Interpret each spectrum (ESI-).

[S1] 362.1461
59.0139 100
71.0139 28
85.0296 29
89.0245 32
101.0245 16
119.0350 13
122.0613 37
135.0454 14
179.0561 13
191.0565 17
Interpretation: The ion is C15H24NO9-. Estimated probability 0.96. Energy setting: 27.5.
Peak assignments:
  191.0565 C7H11O6-
  179.0561 C6H11O6-
  135.0454 C8H7O2-
  122.0613 C7H8NO-
  119.0350 C4H7O4-
  101.0245 C4H5O3-
  89.0245 C3H5O3-
  85.0296 C4H5O2-
  71.0139 C3H3O2-
  59.0139 C2H3O2-

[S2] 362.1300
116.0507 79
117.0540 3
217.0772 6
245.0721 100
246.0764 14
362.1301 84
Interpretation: The ion is C24H16N3O-. Estimated probability 0.96. Energy setting: 27.5.
Peak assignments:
  362.1301 precursor
  245.0721 C16H9N2O-
  217.0772 C15H9N2-
  116.0507 C8H6N-

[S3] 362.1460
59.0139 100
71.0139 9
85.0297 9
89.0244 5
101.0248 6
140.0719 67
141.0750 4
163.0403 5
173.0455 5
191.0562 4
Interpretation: The ion is C15H24NO9-. Estimated probability 0.95. Energy setting: 27.5.
Peak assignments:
  191.0562 C7H11O6-
  173.0455 C7H9O5-
  163.0403 C9H7O3-
  140.0719 C7H10NO2-
  101.0248 C4H5O3-
  89.0244 C3H5O3-
  85.0297 C4H5O2-
  71.0139 C3H3O2-
  59.0139 C2H3O2-

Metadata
Study organism: Phyllostachys edulis
Instrument: Q Exactive
Data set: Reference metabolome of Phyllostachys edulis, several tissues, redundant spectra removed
